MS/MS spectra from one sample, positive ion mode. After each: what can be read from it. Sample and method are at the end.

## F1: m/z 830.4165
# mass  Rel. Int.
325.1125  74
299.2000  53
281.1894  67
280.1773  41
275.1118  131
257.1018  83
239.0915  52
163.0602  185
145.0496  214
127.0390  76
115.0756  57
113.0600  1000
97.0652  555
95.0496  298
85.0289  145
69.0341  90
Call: Likely formula C40H60O17 ([M+NH4]+, ion C40H64NO17+). Class: Steroids and steroid derivatives. (p = 0.99). RT = 349 s.
Assigned peaks: m/z 69.0341 C4H5O+; m/z 85.0289 C4H5O2+; m/z 95.0496 C6H7O+; m/z 97.0652 C6H9O+; m/z 113.0600 C6H9O2+; m/z 115.0756 C6H11O2+; m/z 163.0602 C6H11O5+; m/z 239.0915 C12H15O5+; m/z 257.1018 C12H17O6+; m/z 275.1118 C12H19O7+; m/z 281.1894 C20H25O+; m/z 299.2000 C20H27O2+; m/z 325.1125 C12H21O10+

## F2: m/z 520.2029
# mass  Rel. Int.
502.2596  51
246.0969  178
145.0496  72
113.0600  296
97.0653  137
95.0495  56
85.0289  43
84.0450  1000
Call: Best ion formula, uncertain: C22H34NO13+. (p = 0.58). RT = 350 s.
Assigned peaks: m/z 84.0450 C4H6NO+; m/z 85.0289 C4H5O2+; m/z 95.0495 C6H7O+; m/z 97.0653 C6H9O+; m/z 113.0600 C6H9O2+; m/z 246.0969 C10H16NO6+

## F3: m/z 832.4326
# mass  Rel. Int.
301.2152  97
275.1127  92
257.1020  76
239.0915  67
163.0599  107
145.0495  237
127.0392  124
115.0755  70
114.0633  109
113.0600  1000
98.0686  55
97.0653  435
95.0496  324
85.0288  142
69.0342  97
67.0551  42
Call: Likely formula C40H62O17 ([M+NH4]+, ion C40H66NO17+). Class: Steroids and steroid derivatives. (p = 0.96). RT = 352 s.
Assigned peaks: m/z 67.0551 C5H7+; m/z 69.0342 C4H5O+; m/z 85.0288 C4H5O2+; m/z 95.0496 C6H7O+; m/z 97.0653 C6H9O+; m/z 113.0600 C6H9O2+; m/z 115.0755 C6H11O2+; m/z 163.0599 C6H11O5+; m/z 239.0915 C12H15O5+; m/z 257.1020 C12H17O6+; m/z 275.1127 C12H19O7+; m/z 301.2152 C20H29O2+

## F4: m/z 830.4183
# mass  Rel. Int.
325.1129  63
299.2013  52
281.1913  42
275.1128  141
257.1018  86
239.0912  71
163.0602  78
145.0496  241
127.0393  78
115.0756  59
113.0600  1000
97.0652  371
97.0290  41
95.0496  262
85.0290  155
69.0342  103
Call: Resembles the [M+NH4]+ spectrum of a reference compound (COC1CC(OC2CCC3(C)C(=CCC4C3CCC3(C)C(C5=CC(=O)OC5)CCC43O)C2)OC(C)C1OC1OC(COC2OC(CO)C(O)C(O)C2O)C(O)C(O)C1O, m/z 858.4482); the precursor differs by -C2H4. That gives C40H60O17 ([M+NH4]+). Treat the relationship as a lead only. RT = 353 s.
Assigned peaks: m/z 69.0342 C4H5O+; m/z 85.0290 C4H5O2+; m/z 95.0496 C6H7O+; m/z 97.0290 C5H5O2+; m/z 97.0652 C6H9O+; m/z 113.0600 C6H9O2+; m/z 163.0602 C6H11O5+; m/z 239.0912 C12H15O5+; m/z 257.1018 C12H17O6+; m/z 275.1128 C12H19O7+; m/z 325.1129 C12H21O10+

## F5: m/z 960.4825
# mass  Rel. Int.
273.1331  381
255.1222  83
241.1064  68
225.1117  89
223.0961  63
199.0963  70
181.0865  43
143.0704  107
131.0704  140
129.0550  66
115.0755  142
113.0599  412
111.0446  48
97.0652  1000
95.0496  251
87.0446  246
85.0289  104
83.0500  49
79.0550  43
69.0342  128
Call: Likely formula C46H70O20 ([M+NH4]+, ion C46H74NO20+). (p = 0.99). RT = 353 s.
Assigned peaks: m/z 69.0342 C4H5O+; m/z 79.0550 C6H7+; m/z 83.0500 C5H7O+; m/z 85.0289 C4H5O2+; m/z 87.0446 C4H7O2+; m/z 95.0496 C6H7O+; m/z 97.0652 C6H9O+; m/z 111.0446 C6H7O2+; m/z 113.0599 C6H9O2+; m/z 115.0755 C6H11O2+; m/z 129.0550 C6H9O3+; m/z 131.0704 C6H11O3+; m/z 143.0704 C7H11O3+; m/z 181.0865 C10H13O3+; m/z 199.0963 C10H15O4+; m/z 223.0961 C12H15O4+; m/z 225.1117 C12H17O4+; m/z 241.1064 C12H17O5+; m/z 255.1222 C13H19O5+; m/z 273.1331 C13H21O6+

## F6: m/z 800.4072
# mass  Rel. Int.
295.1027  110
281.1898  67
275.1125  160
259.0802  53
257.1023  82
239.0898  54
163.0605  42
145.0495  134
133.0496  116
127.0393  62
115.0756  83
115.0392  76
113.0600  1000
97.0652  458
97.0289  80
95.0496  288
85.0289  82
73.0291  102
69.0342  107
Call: Likely formula C39H58O16 ([M+NH4]+, ion C39H62NO16+). (p = 1.00). RT = 354 s.
Assigned peaks: m/z 69.0342 C4H5O+; m/z 73.0291 C3H5O2+; m/z 85.0289 C4H5O2+; m/z 95.0496 C6H7O+; m/z 97.0289 C5H5O2+; m/z 97.0652 C6H9O+; m/z 113.0600 C6H9O2+; m/z 115.0392 C5H7O3+; m/z 115.0756 C6H11O2+; m/z 133.0496 C5H9O4+; m/z 163.0605 C6H11O5+; m/z 257.1023 C12H17O6+; m/z 259.0802 C11H15O7+; m/z 275.1125 C12H19O7+; m/z 281.1898 C20H25O+; m/z 295.1027 C11H19O9+

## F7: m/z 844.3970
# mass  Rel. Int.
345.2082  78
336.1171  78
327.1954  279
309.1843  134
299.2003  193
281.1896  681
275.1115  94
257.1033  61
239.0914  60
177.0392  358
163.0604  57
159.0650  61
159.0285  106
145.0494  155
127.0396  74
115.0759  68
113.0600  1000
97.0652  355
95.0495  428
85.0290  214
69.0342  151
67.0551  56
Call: Likely formula C40H58O18 ([M+NH4]+, ion C40H62NO18+). (p = 0.93). RT = 354 s.
Assigned peaks: m/z 67.0551 C5H7+; m/z 69.0342 C4H5O+; m/z 85.0290 C4H5O2+; m/z 95.0495 C6H7O+; m/z 97.0652 C6H9O+; m/z 113.0600 C6H9O2+; m/z 115.0759 C6H11O2+; m/z 159.0285 C6H7O5+; m/z 159.0650 C7H11O4+; m/z 163.0604 C6H11O5+; m/z 177.0392 C6H9O6+; m/z 239.0914 C12H15O5+; m/z 257.1033 C12H17O6+; m/z 275.1115 C12H19O7+; m/z 281.1896 C20H25O+; m/z 299.2003 C20H27O2+; m/z 309.1843 C21H25O2+; m/z 327.1954 C21H27O3+

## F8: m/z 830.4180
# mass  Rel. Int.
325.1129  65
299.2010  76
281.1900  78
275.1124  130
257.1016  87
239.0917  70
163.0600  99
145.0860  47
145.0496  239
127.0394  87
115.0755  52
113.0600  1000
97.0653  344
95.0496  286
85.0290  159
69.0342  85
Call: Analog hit: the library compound | COC1CC(OC2CCC3(C)C(=CCC4C3CCC3(C)C(C5=CC(=O)OC5)CCC43O)C2)OC(C)C1OC1OC(COC2OC(CO)C(O)C(O)C2O)C(O)C(O)C1O | [M+NH4]+ | delta -28.0313 | -C2H4. So [M+NH4]+ of C40H60O17. The formula is firmer than the structure. RT = 355 s.
Assigned peaks: m/z 69.0342 C4H5O+; m/z 85.0290 C4H5O2+; m/z 95.0496 C6H7O+; m/z 97.0653 C6H9O+; m/z 113.0600 C6H9O2+; m/z 145.0860 C7H13O3+; m/z 163.0600 C6H11O5+; m/z 239.0917 C12H15O5+; m/z 257.1016 C12H17O6+; m/z 275.1124 C12H19O7+; m/z 325.1129 C12H21O10+

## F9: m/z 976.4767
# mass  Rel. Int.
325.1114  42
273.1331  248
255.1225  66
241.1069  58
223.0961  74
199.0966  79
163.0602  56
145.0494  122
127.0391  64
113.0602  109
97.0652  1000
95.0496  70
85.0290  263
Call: Likely formula C46H70O21 ([M+NH4]+, ion C46H74NO21+). (p = 0.96). RT = 355 s.
Assigned peaks: m/z 85.0290 C4H5O2+; m/z 95.0496 C6H7O+; m/z 97.0652 C6H9O+; m/z 113.0602 C6H9O2+; m/z 163.0602 C6H11O5+; m/z 199.0966 C10H15O4+; m/z 223.0961 C12H15O4+; m/z 241.1069 C12H17O5+; m/z 255.1225 C13H19O5+; m/z 273.1331 C13H21O6+

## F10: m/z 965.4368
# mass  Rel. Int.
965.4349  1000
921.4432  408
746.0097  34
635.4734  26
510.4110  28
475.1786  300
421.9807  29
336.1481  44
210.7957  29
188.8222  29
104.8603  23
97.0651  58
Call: Likely formula C46H70O20 ([M+Na]+, ion C46H70NaO20+). Another ion of the same compound would help confirm this. (p = 0.92). RT = 355 s.
Assigned peaks: m/z 97.0651 C6H9O+; m/z 475.1786 C19H32NaO12+; m/z 921.4432 C45H70NaO18+ (loss of CO2); m/z 965.4349 C46H70NaO20+ (precursor)

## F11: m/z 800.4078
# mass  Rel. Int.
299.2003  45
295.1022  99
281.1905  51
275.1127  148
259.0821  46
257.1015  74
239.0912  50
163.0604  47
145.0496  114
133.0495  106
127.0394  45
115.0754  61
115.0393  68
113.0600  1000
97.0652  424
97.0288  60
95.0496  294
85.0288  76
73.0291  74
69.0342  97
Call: Likely formula C39H58O16 ([M+NH4]+, ion C39H62NO16+). (p = 1.00). RT = 355 s.
Assigned peaks: m/z 69.0342 C4H5O+; m/z 73.0291 C3H5O2+; m/z 85.0288 C4H5O2+; m/z 95.0496 C6H7O+; m/z 97.0288 C5H5O2+; m/z 97.0652 C6H9O+; m/z 113.0600 C6H9O2+; m/z 115.0393 C5H7O3+; m/z 115.0754 C6H11O2+; m/z 133.0495 C5H9O4+; m/z 163.0604 C6H11O5+; m/z 239.0912 C12H15O5+; m/z 257.1015 C12H17O6+; m/z 259.0821 C11H15O7+; m/z 275.1127 C12H19O7+; m/z 281.1905 C20H25O+; m/z 295.1022 C11H19O9+; m/z 299.2003 C20H27O2+

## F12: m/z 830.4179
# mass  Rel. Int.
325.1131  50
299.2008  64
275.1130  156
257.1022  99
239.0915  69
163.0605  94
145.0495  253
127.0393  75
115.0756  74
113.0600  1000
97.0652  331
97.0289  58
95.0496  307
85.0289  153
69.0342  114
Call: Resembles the [M+NH4]+ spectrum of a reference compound (COC1CC(OC2CCC3(C)C(=CCC4C3CCC3(C)C(C5=CC(=O)OC5)CCC43O)C2)OC(C)C1OC1OC(COC2OC(CO)C(O)C(O)C2O)C(O)C(O)C1O, m/z 858.4482); the precursor differs by -C2H4. So [M+NH4]+ of C40H60O17. Treat the relationship as a lead only. RT = 356 s.
Assigned peaks: m/z 69.0342 C4H5O+; m/z 85.0289 C4H5O2+; m/z 95.0496 C6H7O+; m/z 97.0289 C5H5O2+; m/z 97.0652 C6H9O+; m/z 113.0600 C6H9O2+; m/z 163.0605 C6H11O5+; m/z 239.0915 C12H15O5+; m/z 257.1022 C12H17O6+; m/z 275.1130 C12H19O7+; m/z 325.1131 C12H21O10+

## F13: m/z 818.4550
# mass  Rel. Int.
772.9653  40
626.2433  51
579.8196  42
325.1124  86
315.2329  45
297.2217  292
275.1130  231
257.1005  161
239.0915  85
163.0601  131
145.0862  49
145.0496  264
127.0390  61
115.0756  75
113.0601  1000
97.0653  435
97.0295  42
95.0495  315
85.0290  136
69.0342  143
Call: Likely formula C40H64O16 ([M+NH4]+, ion C40H68NO16+). Class: Steroids and steroid derivatives. (p = 0.99). RT = 356 s.
Assigned peaks: m/z 69.0342 C4H5O+; m/z 85.0290 C4H5O2+; m/z 95.0495 C6H7O+; m/z 97.0295 C5H5O2+; m/z 97.0653 C6H9O+; m/z 113.0601 C6H9O2+; m/z 115.0756 C6H11O2+; m/z 145.0862 C7H13O3+; m/z 163.0601 C6H11O5+; m/z 239.0915 C12H15O5+; m/z 275.1130 C12H19O7+; m/z 297.2217 C21H29O+; m/z 315.2329 C21H31O2+; m/z 325.1124 C12H21O10+

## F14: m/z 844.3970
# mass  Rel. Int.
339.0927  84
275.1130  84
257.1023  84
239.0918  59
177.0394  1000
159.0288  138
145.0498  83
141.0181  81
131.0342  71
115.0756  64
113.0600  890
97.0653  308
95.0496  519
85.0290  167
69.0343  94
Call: Likely formula C40H58O18 ([M+NH4]+, ion C40H62NO18+). (p = 0.97). RT = 356 s.
Assigned peaks: m/z 69.0343 C4H5O+; m/z 85.0290 C4H5O2+; m/z 95.0496 C6H7O+; m/z 97.0653 C6H9O+; m/z 113.0600 C6H9O2+; m/z 115.0756 C6H11O2+; m/z 131.0342 C5H7O4+; m/z 141.0181 C6H5O4+; m/z 159.0288 C6H7O5+; m/z 177.0394 C6H9O6+; m/z 239.0918 C12H15O5+; m/z 257.1023 C12H17O6+; m/z 275.1130 C12H19O7+; m/z 339.0927 C12H19O11+

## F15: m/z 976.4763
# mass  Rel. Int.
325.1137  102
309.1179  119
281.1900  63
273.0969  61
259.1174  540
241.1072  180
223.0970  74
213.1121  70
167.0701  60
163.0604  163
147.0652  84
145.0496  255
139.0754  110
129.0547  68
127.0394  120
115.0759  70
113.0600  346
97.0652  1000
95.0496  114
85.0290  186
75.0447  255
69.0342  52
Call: Likely formula C46H70O21 ([M+NH4]+, ion C46H74NO21+). (p = 0.98). RT = 357 s.
Assigned peaks: m/z 69.0342 C4H5O+; m/z 75.0447 C3H7O2+; m/z 85.0290 C4H5O2+; m/z 95.0496 C6H7O+; m/z 97.0652 C6H9O+; m/z 113.0600 C6H9O2+; m/z 115.0759 C6H11O2+; m/z 129.0547 C6H9O3+; m/z 139.0754 C8H11O2+; m/z 147.0652 C6H11O4+; m/z 163.0604 C6H11O5+; m/z 167.0701 C9H11O3+; m/z 213.1121 C11H17O4+; m/z 223.0970 C12H15O4+; m/z 241.1072 C12H17O5+; m/z 259.1174 C12H19O6+; m/z 273.0969 C12H17O7+; m/z 281.1900 C20H25O+; m/z 309.1179 C12H21O9+; m/z 325.1137 C12H21O10+

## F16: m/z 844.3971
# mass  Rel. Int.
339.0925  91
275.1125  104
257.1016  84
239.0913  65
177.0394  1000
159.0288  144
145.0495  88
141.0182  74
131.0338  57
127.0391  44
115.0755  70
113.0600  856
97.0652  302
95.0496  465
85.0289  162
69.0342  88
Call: Likely formula C40H58O18 ([M+NH4]+, ion C40H62NO18+). (p = 0.96). RT = 357 s.
Assigned peaks: m/z 69.0342 C4H5O+; m/z 85.0289 C4H5O2+; m/z 95.0496 C6H7O+; m/z 97.0652 C6H9O+; m/z 113.0600 C6H9O2+; m/z 115.0755 C6H11O2+; m/z 131.0338 C5H7O4+; m/z 141.0182 C6H5O4+; m/z 159.0288 C6H7O5+; m/z 177.0394 C6H9O6+; m/z 239.0913 C12H15O5+; m/z 257.1016 C12H17O6+; m/z 275.1125 C12H19O7+; m/z 339.0925 C12H19O11+

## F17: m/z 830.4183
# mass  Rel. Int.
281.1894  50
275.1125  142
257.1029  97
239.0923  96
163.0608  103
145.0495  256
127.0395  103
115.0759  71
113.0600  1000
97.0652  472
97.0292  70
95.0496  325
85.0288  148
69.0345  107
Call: Likely formula C40H60O17 ([M+NH4]+, ion C40H64NO17+). Class: Steroids and steroid derivatives. (p = 0.99). RT = 357 s.
Assigned peaks: m/z 69.0345 C4H5O+; m/z 85.0288 C4H5O2+; m/z 95.0496 C6H7O+; m/z 97.0292 C5H5O2+; m/z 97.0652 C6H9O+; m/z 113.0600 C6H9O2+; m/z 115.0759 C6H11O2+; m/z 163.0608 C6H11O5+; m/z 239.0923 C12H15O5+; m/z 257.1029 C12H17O6+; m/z 275.1125 C12H19O7+; m/z 281.1894 C20H25O+

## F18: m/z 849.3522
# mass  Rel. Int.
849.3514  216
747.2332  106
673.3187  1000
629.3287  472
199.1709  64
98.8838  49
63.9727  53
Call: Likely formula C40H58O18 ([M+Na]+, ion C40H58NaO18+). Another ion of the same compound would help confirm this. (p = 0.90). RT = 358 s.
Assigned peaks: m/z 629.3287 C33H50NaO10+; m/z 673.3187 C34H50NaO12+ (loss of C6H8O6); m/z 849.3514 C40H58NaO18+ (precursor)

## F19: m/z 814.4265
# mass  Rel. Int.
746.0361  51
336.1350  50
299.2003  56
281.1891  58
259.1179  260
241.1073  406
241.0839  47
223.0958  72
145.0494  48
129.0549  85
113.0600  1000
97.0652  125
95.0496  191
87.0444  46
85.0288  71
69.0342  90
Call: Likely formula C40H60O16 ([M+NH4]+, ion C40H64NO16+). (p = 0.94). RT = 358 s.
Assigned peaks: m/z 69.0342 C4H5O+; m/z 85.0288 C4H5O2+; m/z 87.0444 C4H7O2+; m/z 95.0496 C6H7O+; m/z 97.0652 C6H9O+; m/z 113.0600 C6H9O2+; m/z 129.0549 C6H9O3+; m/z 223.0958 C12H15O4+; m/z 241.1073 C12H17O5+; m/z 259.1179 C12H19O6+; m/z 281.1891 C20H25O+; m/z 299.2003 C20H27O2+

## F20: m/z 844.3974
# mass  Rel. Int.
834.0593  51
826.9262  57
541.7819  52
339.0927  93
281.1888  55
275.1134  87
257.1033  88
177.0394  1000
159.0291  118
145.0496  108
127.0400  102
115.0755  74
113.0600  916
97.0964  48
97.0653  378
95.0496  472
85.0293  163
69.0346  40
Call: Likely formula C40H58O18 ([M+NH4]+, ion C40H62NO18+). (p = 0.95). RT = 358 s.
Assigned peaks: m/z 85.0293 C4H5O2+; m/z 95.0496 C6H7O+; m/z 97.0653 C6H9O+; m/z 113.0600 C6H9O2+; m/z 115.0755 C6H11O2+; m/z 159.0291 C6H7O5+; m/z 177.0394 C6H9O6+; m/z 257.1033 C12H17O6+; m/z 275.1134 C12H19O7+; m/z 281.1888 C20H25O+; m/z 339.0927 C12H19O11+

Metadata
Organism or sample type: Huernia zebrina
MS platform: Orbitrap Fusion
Sample: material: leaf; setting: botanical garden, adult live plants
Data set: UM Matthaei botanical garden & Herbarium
Tags: Plant peptides
MassIVE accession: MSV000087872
